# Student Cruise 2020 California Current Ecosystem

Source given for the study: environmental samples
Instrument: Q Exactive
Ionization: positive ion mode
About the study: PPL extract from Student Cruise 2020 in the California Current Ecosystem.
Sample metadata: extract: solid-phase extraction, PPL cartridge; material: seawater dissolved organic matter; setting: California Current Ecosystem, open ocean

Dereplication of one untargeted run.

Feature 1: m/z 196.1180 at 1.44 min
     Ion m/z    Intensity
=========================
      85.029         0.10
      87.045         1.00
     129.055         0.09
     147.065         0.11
Composition C7H18NO5+; not identified further. Class: Organooxygen compounds.
Peaks:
- 147.065 C6H11O4+
- 129.055 C6H9O3+
- 87.045 C4H7O2+
- 85.029 C4H5O2+

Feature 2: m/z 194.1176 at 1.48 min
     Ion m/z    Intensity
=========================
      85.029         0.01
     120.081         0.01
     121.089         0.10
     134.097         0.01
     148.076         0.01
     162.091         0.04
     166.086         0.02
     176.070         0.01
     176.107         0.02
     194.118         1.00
Composition C11H16NO2+; not identified further.
Peaks:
- 194.118 C11H16NO2+ precursor
- 176.107 C11H14NO+
- 166.086 C9H12NO2+
- 162.091 C10H12NO+
- 148.076 C9H10NO+
- 134.097 C9H12N+
- 121.089 C8H11N+•
- 120.081 C8H10N+
- 85.029 C4H5O2+

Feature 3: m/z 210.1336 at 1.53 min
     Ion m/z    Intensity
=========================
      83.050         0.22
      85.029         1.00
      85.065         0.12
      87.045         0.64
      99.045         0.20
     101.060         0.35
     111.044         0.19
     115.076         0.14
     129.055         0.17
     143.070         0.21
Composition C8H20NO5+; not identified further. Class: Organooxygen compounds.
Peaks:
- 143.070 C7H11O3+
- 129.055 C6H9O3+
- 115.076 C6H11O2+
- 111.044 C6H7O2+
- 101.060 C5H9O2+
- 99.045 C5H7O2+
- 87.045 C4H7O2+
- 85.065 C5H9O+
- 85.029 C4H5O2+
- 83.050 C5H7O+

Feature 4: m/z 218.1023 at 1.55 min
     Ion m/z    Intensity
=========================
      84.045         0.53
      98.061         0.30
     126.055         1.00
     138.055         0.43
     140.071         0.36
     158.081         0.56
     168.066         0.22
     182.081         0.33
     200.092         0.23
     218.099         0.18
Composition C9H16NO5+; not identified further.
Peaks:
- 200.092 C9H14NO4+
- 182.081 C9H12NO3+
- 168.066 C8H10NO3+
- 158.081 C7H12NO3+
- 140.071 C7H10NO2+
- 138.055 C7H8NO2+
- 126.055 C6H8NO2+
- 98.061 C5H8NO+
- 84.045 C4H6NO+

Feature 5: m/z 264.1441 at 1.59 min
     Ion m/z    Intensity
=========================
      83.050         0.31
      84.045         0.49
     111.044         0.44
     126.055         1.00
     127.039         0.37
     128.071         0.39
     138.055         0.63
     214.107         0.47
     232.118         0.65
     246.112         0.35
Ion C11H22NO6+, likely [M+H]+ of C11H21NO6; structure open.
Peaks:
- 232.118 C10H18NO5+
- 214.107 C10H16NO4+
- 138.055 C7H8NO2+
- 128.071 C6H10NO2+
- 127.039 C6H7O3+
- 126.055 C6H8NO2+
- 111.044 C6H7O2+
- 84.045 C4H6NO+
- 83.050 C5H7O+

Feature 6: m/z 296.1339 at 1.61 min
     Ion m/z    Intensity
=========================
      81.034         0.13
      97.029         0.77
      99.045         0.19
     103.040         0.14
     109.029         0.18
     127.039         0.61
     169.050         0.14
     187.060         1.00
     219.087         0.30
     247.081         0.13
Ion C11H22NO8+, likely [M+NH4]+ of C11H18O8; structure open.
Peaks:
- 247.081 C10H15O7+
- 219.087 C9H15O6+
- 187.060 C8H11O5+
- 169.050 C8H9O4+
- 127.039 C6H7O3+
- 109.029 C6H5O2+
- 103.040 C4H7O3+
- 99.045 C5H7O2+
- 97.029 C5H5O2+
- 81.034 C5H5O+

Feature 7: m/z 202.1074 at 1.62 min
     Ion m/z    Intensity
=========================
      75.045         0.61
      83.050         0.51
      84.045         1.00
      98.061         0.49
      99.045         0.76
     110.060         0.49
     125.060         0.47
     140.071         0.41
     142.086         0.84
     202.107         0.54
Composition C9H16NO4+; not identified further. Possibly formed in the source.
Peaks:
- 202.107 C9H16NO4+ precursor
- 142.086 C7H12NO2+
- 140.071 C7H10NO2+
- 125.060 C7H9O2+
- 110.060 C6H8NO+
- 99.045 C5H7O2+
- 98.061 C5H8NO+
- 84.045 C4H6NO+
- 83.050 C5H7O+
- 75.045 C3H7O2+

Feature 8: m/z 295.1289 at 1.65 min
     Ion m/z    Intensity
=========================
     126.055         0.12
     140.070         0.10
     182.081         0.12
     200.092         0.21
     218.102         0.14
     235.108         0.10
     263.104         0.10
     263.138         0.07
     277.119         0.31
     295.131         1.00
Composition C14H19N2O5+; not identified further.
Peaks:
- 295.131 C14H19N2O5+ precursor
- 277.119 C14H17N2O4+
- 263.104 C13H15N2O4+
- 235.108 C12H15N2O3+
- 218.102 C9H16NO5+
- 200.092 C9H14NO4+
- 182.081 C9H12NO3+
- 140.070 C7H10NO2+
- 126.055 C6H8NO2+

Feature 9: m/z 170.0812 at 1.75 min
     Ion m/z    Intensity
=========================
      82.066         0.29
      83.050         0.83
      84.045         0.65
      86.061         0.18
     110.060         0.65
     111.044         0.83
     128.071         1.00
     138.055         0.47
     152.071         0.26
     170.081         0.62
Composition C8H12NO3+; not identified further. Possibly formed in the source.
Peaks:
- 170.081 C8H12NO3+ precursor
- 152.071 C8H10NO2+
- 138.055 C7H8NO2+
- 128.071 C6H10NO2+
- 111.044 C6H7O2+
- 110.060 C6H8NO+
- 86.061 C4H8NO+
- 84.045 C4H6NO+
- 83.050 C5H7O+
- 82.066 C5H8N+

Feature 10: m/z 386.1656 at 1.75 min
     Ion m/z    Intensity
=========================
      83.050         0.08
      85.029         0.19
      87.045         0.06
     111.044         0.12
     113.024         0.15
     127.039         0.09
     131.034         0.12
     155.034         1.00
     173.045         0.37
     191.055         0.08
Ion C14H28NO11+, likely [M+NH4]+ of C14H24O11; structure open. Class: Organooxygen compounds.
Peaks:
- 191.055 C7H11O6+
- 173.045 C7H9O5+
- 155.034 C7H7O4+
- 131.034 C5H7O4+
- 127.039 C6H7O3+
- 113.024 C5H5O3+
- 111.044 C6H7O2+
- 87.045 C4H7O2+
- 85.029 C4H5O2+
- 83.050 C5H7O+

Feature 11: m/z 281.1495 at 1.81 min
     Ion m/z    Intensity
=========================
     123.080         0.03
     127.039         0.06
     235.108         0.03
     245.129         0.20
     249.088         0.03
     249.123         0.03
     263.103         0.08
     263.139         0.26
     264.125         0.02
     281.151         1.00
Composition C14H21N2O4+; not identified further.
Peaks:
- 281.151 C14H21N2O4+ precursor
- 263.139 C14H19N2O3+
- 249.123 C13H17N2O3+
- 245.129 C14H17N2O2+
- 235.108 C12H15N2O3+
- 127.039 C6H7O3+
- 123.080 C8H11O+

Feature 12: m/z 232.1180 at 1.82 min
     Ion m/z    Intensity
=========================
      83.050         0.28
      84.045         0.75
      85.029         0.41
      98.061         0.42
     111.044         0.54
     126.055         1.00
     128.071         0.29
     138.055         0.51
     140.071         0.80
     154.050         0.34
Composition C10H18NO5+; not identified further.
Peaks:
- 154.050 C7H8NO3+
- 140.071 C7H10NO2+
- 138.055 C7H8NO2+
- 128.071 C6H10NO2+
- 126.055 C6H8NO2+
- 111.044 C6H7O2+
- 98.061 C5H8NO+
- 85.029 C4H5O2+
- 84.045 C4H6NO+
- 83.050 C5H7O+

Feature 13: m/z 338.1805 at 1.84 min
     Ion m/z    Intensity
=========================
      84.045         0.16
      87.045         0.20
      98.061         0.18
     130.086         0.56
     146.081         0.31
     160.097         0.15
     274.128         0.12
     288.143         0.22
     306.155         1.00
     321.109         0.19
Ion C14H28NO8+, likely [M+H]+ of C14H27NO8; structure open. Class: Organooxygen compounds.
Peaks:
- 306.155 C13H24NO7+
- 274.128 C12H20NO6+
- 160.097 C7H14NO3+
- 146.081 C6H12NO3+
- 130.086 C6H12NO2+
- 98.061 C5H8NO+
- 87.045 C4H7O2+
- 84.045 C4H6NO+

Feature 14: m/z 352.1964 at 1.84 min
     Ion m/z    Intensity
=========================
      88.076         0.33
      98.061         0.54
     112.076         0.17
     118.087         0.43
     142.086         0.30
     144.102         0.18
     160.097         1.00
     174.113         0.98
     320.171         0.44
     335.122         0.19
Ion C15H30NO8+, likely [M+H]+ of C15H29NO8; structure open. Class: Organooxygen compounds.
Peaks:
- 320.171 C14H26NO7+
- 174.113 C8H16NO3+
- 160.097 C7H14NO3+
- 144.102 C7H14NO2+
- 142.086 C7H12NO2+
- 118.087 C5H12NO2+
- 112.076 C6H10NO+
- 98.061 C5H8NO+
- 88.076 C4H10NO+

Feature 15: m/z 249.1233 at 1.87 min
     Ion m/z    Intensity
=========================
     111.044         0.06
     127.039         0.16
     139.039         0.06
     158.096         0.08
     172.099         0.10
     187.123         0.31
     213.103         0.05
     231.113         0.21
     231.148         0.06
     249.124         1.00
Composition C13H17N2O3+; not identified further.
Peaks:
- 249.124 C13H17N2O3+ precursor
- 231.113 C13H15N2O2+
- 213.103 C13H13N2O+
- 187.123 C12H15N2+
- 158.096 C11H12N+
- 139.039 C7H7O3+
- 127.039 C6H7O3+
- 111.044 C6H7O2+

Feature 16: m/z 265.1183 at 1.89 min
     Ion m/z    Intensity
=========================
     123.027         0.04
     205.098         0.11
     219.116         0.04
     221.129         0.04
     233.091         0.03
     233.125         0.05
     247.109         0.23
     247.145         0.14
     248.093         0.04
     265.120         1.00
Composition C13H17N2O4+; not identified further.
Peaks:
- 265.120 C13H17N2O4+ precursor
- 247.109 C13H15N2O3+
- 221.129 C12H17N2O2+
- 205.098 C11H13N2O2+

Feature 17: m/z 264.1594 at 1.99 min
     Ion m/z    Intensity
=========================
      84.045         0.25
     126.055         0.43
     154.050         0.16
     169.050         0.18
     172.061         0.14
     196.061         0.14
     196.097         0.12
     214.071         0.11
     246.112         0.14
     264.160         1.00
Composition C15H22NO3+; not identified further.
Peaks:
- 264.160 C15H22NO3+ precursor
- 196.097 C10H14NO3+
- 154.050 C7H8NO3+
- 126.055 C6H8NO2+
- 84.045 C4H6NO+

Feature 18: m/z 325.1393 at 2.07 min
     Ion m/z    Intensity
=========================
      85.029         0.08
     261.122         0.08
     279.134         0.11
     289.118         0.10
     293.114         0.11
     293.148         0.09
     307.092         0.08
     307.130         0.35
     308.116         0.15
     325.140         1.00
Composition C15H21N2O6+; not identified further.
Peaks:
- 325.140 C15H21N2O6+ precursor
- 307.130 C15H19N2O5+
- 293.114 C14H17N2O5+
- 289.118 C15H17N2O4+
- 279.134 C14H19N2O4+
- 85.029 C4H5O2+

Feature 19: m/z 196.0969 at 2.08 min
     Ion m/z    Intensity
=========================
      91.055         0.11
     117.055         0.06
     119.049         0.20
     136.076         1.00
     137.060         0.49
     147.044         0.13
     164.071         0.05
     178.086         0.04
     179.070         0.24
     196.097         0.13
Level 2: Tyrosine methyl ester | C10H13NO3 | [M+H]+ | COC(=O)C(N)Cc1ccc(O)cc1.
Peaks:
- 196.097 C10H14NO3+ precursor
- 179.070 C10H11O3+
- 147.044 C9H7O2+
- 137.060 C8H9O2+
- 136.076 C8H10NO+ tyrosine immonium
- 119.049 C8H7O+
- 117.055 C5H9O3+
- 91.055 C7H7+ benzyl/tropylium

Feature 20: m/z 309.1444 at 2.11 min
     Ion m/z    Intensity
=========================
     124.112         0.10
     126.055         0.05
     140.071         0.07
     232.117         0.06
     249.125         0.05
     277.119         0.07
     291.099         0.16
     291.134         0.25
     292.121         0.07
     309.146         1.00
Composition C15H21N2O5+; not identified further.
Peaks:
- 309.146 C15H21N2O5+ precursor
- 291.134 C15H19N2O4+
- 277.119 C14H17N2O4+
- 249.125 C13H17N2O3+
- 140.071 C7H10NO2+
- 126.055 C6H8NO2+
- 124.112 C8H14N+

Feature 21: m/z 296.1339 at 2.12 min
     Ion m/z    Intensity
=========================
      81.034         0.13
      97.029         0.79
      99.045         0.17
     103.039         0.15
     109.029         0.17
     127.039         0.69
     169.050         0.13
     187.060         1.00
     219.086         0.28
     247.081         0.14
Ion C11H22NO8+, likely [M+NH4]+ of C11H18O8; structure open.
Peaks:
- 247.081 C10H15O7+
- 219.086 C9H15O6+
- 187.060 C8H11O5+
- 169.050 C8H9O4+
- 127.039 C6H7O3+
- 109.029 C6H5O2+
- 103.039 C4H7O3+
- 99.045 C5H7O2+
- 97.029 C5H5O2+
- 81.034 C5H5O+

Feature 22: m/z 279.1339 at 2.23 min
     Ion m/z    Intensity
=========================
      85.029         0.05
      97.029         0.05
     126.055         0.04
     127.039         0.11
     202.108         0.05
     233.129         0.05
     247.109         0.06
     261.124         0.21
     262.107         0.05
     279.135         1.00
Tentative composition C14H19N2O4+.
Peaks:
- 279.135 C14H19N2O4+ precursor
- 261.124 C14H17N2O3+
- 247.109 C13H15N2O3+
- 233.129 C13H17N2O2+
- 202.108 C9H16NO4+
- 127.039 C6H7O3+
- 126.055 C6H8NO2+
- 97.029 C5H5O2+
- 85.029 C4H5O2+

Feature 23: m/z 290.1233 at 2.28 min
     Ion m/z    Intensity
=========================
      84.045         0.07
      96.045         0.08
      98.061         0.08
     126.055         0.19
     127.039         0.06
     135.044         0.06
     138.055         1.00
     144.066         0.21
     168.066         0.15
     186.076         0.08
Composition C12H20NO7+; not identified further. Class: Organooxygen compounds.
Possible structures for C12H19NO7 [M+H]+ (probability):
- 0.13 C=C(C)C(=O)OC1OC(CO)C(O)C(O)C1NC(C)=O
- 0.04 CC(=O)N(C(=O)C1CC1)C1C(O)OC(CO)C(O)C1O (in silico)
- 0.03 C=C(C)C(=O)OCC1OC(O)C(NC(C)=O)C(O)C1O
- 0.80 other
Peaks:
- 186.076 C8H12NO4+
- 168.066 C8H10NO3+
- 144.066 C6H10NO3+
- 138.055 C7H8NO2+
- 135.044 C8H7O2+
- 127.039 C6H7O3+
- 126.055 C6H8NO2+
- 98.061 C5H8NO+
- 96.045 C5H6NO+
- 84.045 C4H6NO+

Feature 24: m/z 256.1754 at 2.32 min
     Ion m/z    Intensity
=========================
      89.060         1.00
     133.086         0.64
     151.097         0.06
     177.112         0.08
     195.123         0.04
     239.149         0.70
Best structure, with high confidence: pentaethylene glycol, OCCOCCOCCOCCOCCO (C10H22O6, [M+NH4]+). Class: Organooxygen compounds.
Possible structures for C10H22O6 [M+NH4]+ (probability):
- 0.91 pentaethylene glycol, OCCOCCOCCOCCOCCO
- 0.09 other
Peaks:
- 239.149 C10H23O6+
- 195.123 C8H19O5+
- 177.112 C8H17O4+
- 151.097 C6H15O4+
- 133.086 C6H13O3+
- 89.060 C4H9O2+

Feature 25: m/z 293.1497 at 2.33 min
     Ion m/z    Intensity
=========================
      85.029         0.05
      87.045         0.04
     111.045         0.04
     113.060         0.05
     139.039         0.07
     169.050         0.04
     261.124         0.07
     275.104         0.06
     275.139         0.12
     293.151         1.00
Composition C15H21N2O4+; not identified further.
Peaks:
- 293.151 C15H21N2O4+ precursor
- 275.139 C15H19N2O3+
- 261.124 C14H17N2O3+
- 169.050 C8H9O4+
- 139.039 C7H7O3+
- 113.060 C6H9O2+
- 111.045 C6H7O2+
- 87.045 C4H7O2+
- 85.029 C4H5O2+

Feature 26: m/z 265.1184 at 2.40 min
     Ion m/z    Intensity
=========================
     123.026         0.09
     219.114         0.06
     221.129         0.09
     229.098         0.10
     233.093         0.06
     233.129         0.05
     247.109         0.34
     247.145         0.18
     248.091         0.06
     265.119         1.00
Composition C13H17N2O4+; not identified further.
Peaks:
- 265.119 C13H17N2O4+ precursor
- 248.091 C13H14NO4+
- 247.109 C13H15N2O3+
- 233.093 C12H13N2O3+
- 229.098 C13H13N2O2+
- 221.129 C12H17N2O2+
- 219.114 C12H15N2O2+

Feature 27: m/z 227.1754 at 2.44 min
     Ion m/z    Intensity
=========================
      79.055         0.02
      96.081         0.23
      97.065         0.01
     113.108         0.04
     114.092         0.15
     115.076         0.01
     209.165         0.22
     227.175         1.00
Composition C12H23N2O2+; not identified further.
Peaks:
- 227.175 C12H23N2O2+ precursor
- 209.165 C12H21N2O+
- 115.076 C6H11O2+
- 114.092 C6H12NO+
- 113.108 C6H13N2+
- 97.065 C6H9O+
- 96.081 C6H10N+
- 79.055 C6H7+

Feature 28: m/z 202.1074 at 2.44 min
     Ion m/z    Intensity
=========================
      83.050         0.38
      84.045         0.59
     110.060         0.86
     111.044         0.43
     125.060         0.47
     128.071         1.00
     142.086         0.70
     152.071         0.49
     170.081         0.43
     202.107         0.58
Composition C9H16NO4+; not identified further. Possibly formed in the source.
Peaks:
- 202.107 C9H16NO4+ precursor
- 170.081 C8H12NO3+
- 152.071 C8H10NO2+
- 142.086 C7H12NO2+
- 128.071 C6H10NO2+
- 125.060 C7H9O2+
- 111.044 C6H7O2+
- 110.060 C6H8NO+
- 84.045 C4H6NO+
- 83.050 C5H7O+

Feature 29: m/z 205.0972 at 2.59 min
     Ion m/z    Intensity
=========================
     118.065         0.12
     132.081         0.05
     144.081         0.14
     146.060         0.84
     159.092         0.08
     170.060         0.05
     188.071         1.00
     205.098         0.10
Tryptophan, C11H12N2O2, [M+H]+, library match (level 2). SMILES C(N)(Cc1c[nH]c2ccccc12)C(=O)O Alternative with the same formula: O=C(O)CNCc1c[nH]c2ccccc12. Class: Organoheterocyclic compounds / Indoles and derivatives.
Peaks:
- 205.098 C11H13N2O2+ precursor
- 188.071 C11H10NO2+
- 170.060 C11H8NO+
- 159.092 C10H11N2+
- 146.060 C9H8NO+
- 144.081 C10H10N+
- 132.081 C9H10N+
- 118.065 C8H8N+

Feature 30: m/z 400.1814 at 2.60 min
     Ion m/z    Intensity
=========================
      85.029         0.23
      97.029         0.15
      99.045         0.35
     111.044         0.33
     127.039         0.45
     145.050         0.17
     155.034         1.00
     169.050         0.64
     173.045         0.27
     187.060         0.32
Ion C15H30NO11+, likely [M+NH4]+ of C15H26O11; structure open.
Peaks:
- 187.060 C8H11O5+
- 173.045 C7H9O5+
- 169.050 C8H9O4+
- 155.034 C7H7O4+
- 145.050 C6H9O4+
- 127.039 C6H7O3+
- 111.044 C6H7O2+
- 99.045 C5H7O2+
- 97.029 C5H5O2+
- 85.029 C4H5O2+

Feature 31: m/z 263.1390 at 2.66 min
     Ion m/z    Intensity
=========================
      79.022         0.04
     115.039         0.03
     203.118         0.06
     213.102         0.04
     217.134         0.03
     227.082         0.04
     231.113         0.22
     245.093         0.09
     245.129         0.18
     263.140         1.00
Composition C14H19N2O3+; not identified further.
Peaks:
- 263.140 C14H19N2O3+ precursor
- 245.129 C14H17N2O2+
- 231.113 C13H15N2O2+
- 217.134 C13H17N2O+
- 213.102 C13H13N2O+
- 203.118 C12H15N2O+
- 115.039 C5H7O3+

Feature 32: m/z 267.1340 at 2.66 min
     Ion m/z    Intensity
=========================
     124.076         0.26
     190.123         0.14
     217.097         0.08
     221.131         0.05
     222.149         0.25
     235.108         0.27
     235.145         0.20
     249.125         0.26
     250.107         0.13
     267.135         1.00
Ion C13H19N2O4+, likely [M+H]+ of C13H18N2O4; structure open.
Peaks:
- 267.135 C13H19N2O4+ precursor
- 250.107 C13H16NO4+
- 249.125 C13H17N2O3+
- 235.108 C12H15N2O3+
- 217.097 C12H13N2O2+
- 190.123 C12H16NO+
- 124.076 C7H10NO+

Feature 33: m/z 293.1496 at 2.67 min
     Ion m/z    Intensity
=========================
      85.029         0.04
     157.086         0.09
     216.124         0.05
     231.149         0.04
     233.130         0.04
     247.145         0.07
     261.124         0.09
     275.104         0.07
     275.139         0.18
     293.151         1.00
Composition C15H21N2O4+; not identified further.
Peaks:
- 293.151 C15H21N2O4+ precursor
- 275.139 C15H19N2O3+
- 261.124 C14H17N2O3+
- 247.145 C14H19N2O2+
- 233.130 C13H17N2O2+
- 231.149 C14H19N2O+
- 216.124 C10H18NO4+
- 157.086 C8H13O3+
- 85.029 C4H5O2+

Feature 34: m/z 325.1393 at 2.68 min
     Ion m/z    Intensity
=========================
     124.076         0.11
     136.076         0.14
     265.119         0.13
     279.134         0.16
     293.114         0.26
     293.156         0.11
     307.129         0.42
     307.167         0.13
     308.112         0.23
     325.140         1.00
Composition C15H21N2O6+; not identified further.
Peaks:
- 325.140 C15H21N2O6+ precursor
- 307.129 C15H19N2O5+
- 293.114 C14H17N2O5+
- 279.134 C14H19N2O4+
- 265.119 C13H17N2O4+
- 136.076 C8H10NO+
- 124.076 C7H10NO+

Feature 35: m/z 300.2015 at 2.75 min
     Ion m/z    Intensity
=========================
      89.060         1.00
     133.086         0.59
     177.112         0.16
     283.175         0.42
Best structure, with high confidence: Hexaethylene glycol, OCCOCCOCCOCCOCCOCCO (C12H26O7, [M+NH4]+). Class: Organooxygen compounds.
Possible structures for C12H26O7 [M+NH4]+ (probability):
- 0.95 Hexaethylene glycol, OCCOCCOCCOCCOCCOCCO
- 0.05 other
Peaks:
- 283.175 C12H27O7+
- 133.086 C6H13O3+
- 89.060 C4H9O2+

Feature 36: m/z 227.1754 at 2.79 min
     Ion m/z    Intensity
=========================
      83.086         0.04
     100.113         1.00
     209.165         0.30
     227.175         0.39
Composition C12H23N2O2+; not identified further.
Peaks:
- 227.175 C12H23N2O2+ precursor
- 209.165 C12H21N2O+
- 100.113 C6H14N+
- 83.086 C6H11+

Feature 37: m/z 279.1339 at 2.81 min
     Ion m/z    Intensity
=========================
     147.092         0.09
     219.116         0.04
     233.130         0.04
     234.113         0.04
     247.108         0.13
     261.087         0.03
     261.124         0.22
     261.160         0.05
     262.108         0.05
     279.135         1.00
Composition C14H19N2O4+; not identified further.
Peaks:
- 279.135 C14H19N2O4+ precursor
- 262.108 C14H16NO4+
- 261.124 C14H17N2O3+
- 247.108 C13H15N2O3+
- 234.113 C13H16NO3+
- 147.092 C9H11N2+

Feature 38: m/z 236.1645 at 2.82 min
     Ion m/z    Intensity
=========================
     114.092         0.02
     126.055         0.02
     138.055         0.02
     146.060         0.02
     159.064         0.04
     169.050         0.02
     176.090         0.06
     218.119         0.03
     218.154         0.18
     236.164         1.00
Composition C14H22NO2+; not identified further.
Possible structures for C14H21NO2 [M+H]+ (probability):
- 0.15 N,O-Didesmethyltramadol, CNCC1CCCCC1(O)c1cccc(O)c1
- 0.85 other
Peaks:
- 236.164 C14H22NO2+ precursor
- 218.154 C14H20NO+
- 138.055 C7H8NO2+
- 126.055 C6H8NO2+
- 114.092 C6H12NO+
